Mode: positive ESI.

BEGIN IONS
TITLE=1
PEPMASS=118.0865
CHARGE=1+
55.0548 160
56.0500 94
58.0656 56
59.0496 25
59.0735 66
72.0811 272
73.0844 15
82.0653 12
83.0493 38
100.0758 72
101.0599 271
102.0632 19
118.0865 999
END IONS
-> Main product ions: 101.0599 C5H9O2+, 100.0758 C5H10NO+, 72.0811 C4H10N+, 58.0656 C3H8N+, 56.0500 C3H6N+, 55.0548 C4H7+. Ion formula C5H12NO2+; adduct and structure open. Likely class: Fatty Acyls. May be an in-source fragment. Confidence 1.00. RT 234 s.

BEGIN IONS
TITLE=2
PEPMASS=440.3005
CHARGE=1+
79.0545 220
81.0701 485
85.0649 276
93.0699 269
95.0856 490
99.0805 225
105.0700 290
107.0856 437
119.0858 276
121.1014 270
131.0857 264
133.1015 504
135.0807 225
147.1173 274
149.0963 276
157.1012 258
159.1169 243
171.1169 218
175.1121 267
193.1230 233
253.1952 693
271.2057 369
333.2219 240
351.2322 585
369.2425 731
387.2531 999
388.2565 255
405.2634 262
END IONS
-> Likely formula C24H38O6 ([M+NH4]+, ion C24H42NO6+). Likely class: Steroids and steroid derivatives. Confidence 0.94. RT 234 s.
Structure candidates for C24H38O6 [M+NH4]+, most likely first: 17% CC(C(=O)CC(=O)O)C1CCC2C3C(O)CC4CC(O)CCC4(C)C3CC(O)C12C (in silico); 83% other

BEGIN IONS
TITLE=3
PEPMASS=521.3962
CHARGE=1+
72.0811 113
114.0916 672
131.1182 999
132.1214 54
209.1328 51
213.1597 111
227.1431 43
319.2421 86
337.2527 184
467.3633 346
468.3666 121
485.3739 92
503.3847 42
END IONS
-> Fragments: 485.3739 C30H49N2O3+, 467.3633 C30H47N2O2+, 213.1597 C11H21N2O2+, 131.1182 C6H15N2O+, 114.0916 C6H12NO+, 72.0811 C4H10N+. Likely formula C30H52N2O5 ([M+H]+, ion C30H53N2O5+). Likely class: Steroids and steroid derivatives. Confidence 0.93. RT 234 s.

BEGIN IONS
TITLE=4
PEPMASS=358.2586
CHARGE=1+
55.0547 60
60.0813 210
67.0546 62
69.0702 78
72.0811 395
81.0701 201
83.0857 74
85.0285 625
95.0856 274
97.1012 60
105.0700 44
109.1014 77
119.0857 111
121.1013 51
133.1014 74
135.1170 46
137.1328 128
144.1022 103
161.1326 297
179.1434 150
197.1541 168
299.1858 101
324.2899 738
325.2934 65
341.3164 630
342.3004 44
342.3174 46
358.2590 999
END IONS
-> Fragment formulas: 85.0285 C4H5O2+, 72.0811 C4H10N+. CAR 12:1;O, C19H35NO5, [M+H]+; acylcarnitine by its class-specific fragments. RT 238 s.

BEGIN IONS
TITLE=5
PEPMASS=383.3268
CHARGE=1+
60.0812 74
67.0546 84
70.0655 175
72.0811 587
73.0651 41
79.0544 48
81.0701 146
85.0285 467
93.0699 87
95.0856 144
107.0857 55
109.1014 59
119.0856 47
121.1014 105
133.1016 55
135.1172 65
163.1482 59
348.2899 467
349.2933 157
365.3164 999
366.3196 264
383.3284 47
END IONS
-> Peaks explained: 365.3164 C22H41N2O2+, 348.2899 C22H38NO2+, 85.0285 C4H5O2+, 81.0701 C6H9+, 72.0811 C4H10N+, 70.0655 C4H8N+. Likely formula C22H42N2O3 ([M+H]+, ion C22H43N2O3+). Confidence 0.95. RT 238 s.

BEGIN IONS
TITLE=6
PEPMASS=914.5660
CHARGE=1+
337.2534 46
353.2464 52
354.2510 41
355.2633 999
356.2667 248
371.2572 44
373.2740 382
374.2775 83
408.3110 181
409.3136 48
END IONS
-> No confident match or formula. RT 238 s.

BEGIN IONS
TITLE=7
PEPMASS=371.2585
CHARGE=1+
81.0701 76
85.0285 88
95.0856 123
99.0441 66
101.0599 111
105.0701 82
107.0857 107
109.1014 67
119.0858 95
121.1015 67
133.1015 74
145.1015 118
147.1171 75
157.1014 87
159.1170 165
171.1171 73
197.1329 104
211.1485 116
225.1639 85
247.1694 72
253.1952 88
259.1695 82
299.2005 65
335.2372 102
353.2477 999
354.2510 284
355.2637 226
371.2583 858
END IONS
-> Ion formula C24H35O3+; adduct and structure open. Likely class: Steroids and steroid derivatives. Confidence 1.00. RT 239 s.

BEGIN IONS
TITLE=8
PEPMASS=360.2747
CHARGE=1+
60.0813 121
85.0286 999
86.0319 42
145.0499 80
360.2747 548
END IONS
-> Peaks explained: 145.0499 C6H9O4+, 85.0286 C4H5O2+, 60.0813 C3H10N+. Lipid: CAR 12:0;O (C19H37NO5, [M+H]+). Only the carbons, unsaturation and extra oxygens of the chain are known. RT 241 s.

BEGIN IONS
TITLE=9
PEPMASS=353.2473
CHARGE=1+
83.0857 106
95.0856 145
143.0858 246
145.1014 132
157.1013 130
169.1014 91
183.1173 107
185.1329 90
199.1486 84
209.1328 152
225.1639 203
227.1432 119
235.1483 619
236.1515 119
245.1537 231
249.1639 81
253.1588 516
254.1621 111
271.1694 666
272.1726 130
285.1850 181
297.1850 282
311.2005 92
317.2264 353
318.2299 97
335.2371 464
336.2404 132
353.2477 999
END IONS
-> Peaks explained: 335.2371 C24H31O+, 317.2264 C24H29+, 297.1850 C20H25O2+, 271.1694 C18H23O2+, 253.1588 C18H21O+, 235.1483 C18H19+. Ion formula C24H33O2+; adduct and structure open. Likely class: Steroids and steroid derivatives. Confidence 0.99. RT 242 s.

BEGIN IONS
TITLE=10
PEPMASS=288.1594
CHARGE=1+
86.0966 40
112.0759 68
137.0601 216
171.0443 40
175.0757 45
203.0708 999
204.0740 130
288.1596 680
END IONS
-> Fragment formulas: 203.0708 C12H11O3+, 137.0601 C8H9O2+, 112.0759 C6H10NO+. Ion formula C17H22NO3+; adduct and structure open. Likely class: Phenols. Confidence 1.00. RT 242 s.

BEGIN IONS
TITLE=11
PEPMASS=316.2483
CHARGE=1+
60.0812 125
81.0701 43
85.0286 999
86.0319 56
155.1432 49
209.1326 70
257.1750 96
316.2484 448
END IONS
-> Main product ions: 85.0286 C4H5O2+, 60.0812 C3H10N+. [M+H]+ of CAR 10:0, C17H33NO4 (rule-based lipid annotation). RT 243 s.

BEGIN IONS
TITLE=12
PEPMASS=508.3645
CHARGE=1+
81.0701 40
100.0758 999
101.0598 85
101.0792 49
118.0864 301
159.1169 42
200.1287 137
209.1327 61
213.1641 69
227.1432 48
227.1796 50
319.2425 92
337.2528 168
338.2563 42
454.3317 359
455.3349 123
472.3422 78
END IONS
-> Likely formula C29H49NO6 ([M+H]+, ion C29H50NO6+). Likely class: Steroids and steroid derivatives. Confidence 0.93. RT 244 s.

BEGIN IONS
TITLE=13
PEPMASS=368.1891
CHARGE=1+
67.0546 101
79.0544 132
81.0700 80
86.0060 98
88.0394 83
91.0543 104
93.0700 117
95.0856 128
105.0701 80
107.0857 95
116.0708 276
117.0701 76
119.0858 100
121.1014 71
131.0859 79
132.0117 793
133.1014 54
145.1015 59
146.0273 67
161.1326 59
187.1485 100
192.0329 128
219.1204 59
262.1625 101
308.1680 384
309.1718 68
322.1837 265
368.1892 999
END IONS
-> Assigned ions: 308.1680 C17H26NO2S+, 132.0117 C4H6NO2S+. Likely formula C19H29NO4S ([M+H]+, ion C19H30NO4S+). Confidence 0.91. RT 245 s.

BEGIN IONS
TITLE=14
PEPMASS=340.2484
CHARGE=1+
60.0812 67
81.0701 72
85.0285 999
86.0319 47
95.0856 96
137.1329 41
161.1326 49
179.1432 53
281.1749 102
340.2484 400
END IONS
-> Assigned ions: 281.1749 C16H25O4+, 95.0856 C7H11+, 85.0285 C4H5O2+. CAR 12:2, C19H33NO4, [M+H]+; acylcarnitine by its class-specific fragments. RT 246 s.

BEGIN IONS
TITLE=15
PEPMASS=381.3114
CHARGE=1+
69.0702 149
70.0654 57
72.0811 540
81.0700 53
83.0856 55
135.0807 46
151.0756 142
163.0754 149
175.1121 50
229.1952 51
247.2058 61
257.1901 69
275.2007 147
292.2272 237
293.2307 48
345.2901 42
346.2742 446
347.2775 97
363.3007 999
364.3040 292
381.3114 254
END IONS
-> Fragments: 363.3007 C22H39N2O2+, 72.0811 C4H10N+. Ion formula C22H41N2O3+; adduct and structure open. Confidence 0.99. RT 247 s.

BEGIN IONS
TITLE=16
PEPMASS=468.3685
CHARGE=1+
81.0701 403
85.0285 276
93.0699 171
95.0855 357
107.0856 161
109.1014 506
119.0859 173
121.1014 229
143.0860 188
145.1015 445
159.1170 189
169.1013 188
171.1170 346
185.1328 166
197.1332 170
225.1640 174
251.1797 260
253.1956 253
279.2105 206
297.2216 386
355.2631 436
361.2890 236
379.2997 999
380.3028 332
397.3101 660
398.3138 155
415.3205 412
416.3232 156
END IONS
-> Main product ions: 397.3101 C27H41O2+, 379.2997 C27H39O+, 109.1014 C8H13+. Likely formula C27H46O5 ([M+NH4]+, ion C27H50NO5+). Likely class: Steroids and steroid derivatives. Confidence 0.93. RT 247 s.

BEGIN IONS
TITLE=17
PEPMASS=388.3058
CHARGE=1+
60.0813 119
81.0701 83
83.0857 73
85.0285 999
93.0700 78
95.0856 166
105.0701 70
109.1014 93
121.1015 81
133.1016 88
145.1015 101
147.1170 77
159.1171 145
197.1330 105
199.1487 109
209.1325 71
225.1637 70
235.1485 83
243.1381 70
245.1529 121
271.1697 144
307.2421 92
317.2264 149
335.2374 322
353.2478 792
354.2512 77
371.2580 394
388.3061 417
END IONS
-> Assigned ions: 159.1171 C12H15+, 95.0856 C7H11+, 85.0285 C4H5O2+, 60.0813 C3H10N+. Lipid: CAR 14:0;O (C21H41NO5, [M+H]+). RT 247 s.

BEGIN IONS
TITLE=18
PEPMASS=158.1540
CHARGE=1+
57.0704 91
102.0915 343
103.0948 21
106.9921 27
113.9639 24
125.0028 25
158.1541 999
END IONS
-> Assigned ions: 102.0915 C5H12NO+, 57.0704 C4H9+. Likely formula C9H19NO ([M+H]+, ion C9H20NO+). Confidence 0.95. RT 248 s.

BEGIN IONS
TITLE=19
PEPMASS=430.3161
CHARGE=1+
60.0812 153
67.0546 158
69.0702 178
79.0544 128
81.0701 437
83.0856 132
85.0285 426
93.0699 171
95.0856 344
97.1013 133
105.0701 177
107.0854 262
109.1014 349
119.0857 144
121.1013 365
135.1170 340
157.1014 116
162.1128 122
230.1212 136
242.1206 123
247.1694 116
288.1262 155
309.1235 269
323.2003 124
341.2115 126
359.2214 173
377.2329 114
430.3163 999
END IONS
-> Main product ions: 135.1170 C10H15+, 121.1013 C9H13+, 109.1014 C8H13+, 95.0856 C7H11+, 85.0285 C4H5O2+, 81.0701 C6H9+. Lipid: CAR 16:1;O2 (C23H43NO6, [M+H]+). RT 248 s.

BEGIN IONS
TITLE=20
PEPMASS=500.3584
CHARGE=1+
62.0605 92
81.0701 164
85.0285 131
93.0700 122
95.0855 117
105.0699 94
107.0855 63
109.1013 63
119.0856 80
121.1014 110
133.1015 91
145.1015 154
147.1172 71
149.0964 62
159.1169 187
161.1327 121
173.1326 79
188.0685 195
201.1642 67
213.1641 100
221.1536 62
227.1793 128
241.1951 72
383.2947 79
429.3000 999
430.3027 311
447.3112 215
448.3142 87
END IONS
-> Fragment formulas: 447.3112 C27H43O5+, 429.3000 C27H41O4+. Likely formula C27H46O7 ([M+NH4]+, ion C27H50NO7+). Likely class: Steroids and steroid derivatives. Confidence 0.95. RT 249 s.

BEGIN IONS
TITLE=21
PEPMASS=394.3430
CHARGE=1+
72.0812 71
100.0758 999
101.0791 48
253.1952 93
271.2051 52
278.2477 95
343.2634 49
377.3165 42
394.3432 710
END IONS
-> Fragments: 278.2477 C18H32NO+, 100.0758 C5H10NO+. Likely formula C23H43N3O2 ([M+H]+, ion C23H44N3O2+). Confidence 0.92. RT 252 s.
Structure candidates for C23H43N3O2 [M+H]+, most likely first: 15% CCCCCC=CCC=CCCCC(=O)NCCCCNCCCNC(C)=O (in silico); 85% other

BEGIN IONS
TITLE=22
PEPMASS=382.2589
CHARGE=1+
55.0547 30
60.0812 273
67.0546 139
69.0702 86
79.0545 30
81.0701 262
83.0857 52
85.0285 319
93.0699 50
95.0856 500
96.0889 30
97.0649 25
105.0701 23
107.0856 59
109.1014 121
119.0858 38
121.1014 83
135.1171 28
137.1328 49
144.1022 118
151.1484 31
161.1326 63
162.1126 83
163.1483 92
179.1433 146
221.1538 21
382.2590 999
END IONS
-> Peaks explained: 95.0856 C7H11+, 85.0285 C4H5O2+, 60.0812 C3H10N+. acylcarnitine; CAR 14:3;O; C21H35NO5; [M+H]+. RT 252 s.

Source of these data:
Species: Homo sapiens
Mass spectrometer: Q Exactive
Study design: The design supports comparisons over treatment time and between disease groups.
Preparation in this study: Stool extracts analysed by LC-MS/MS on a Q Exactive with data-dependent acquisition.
This injection: clinical group: inflammatory bowel disease; time: week 0; material: feces
Dataset: Untargeted Metabolomics Samples UCSD
MassIVE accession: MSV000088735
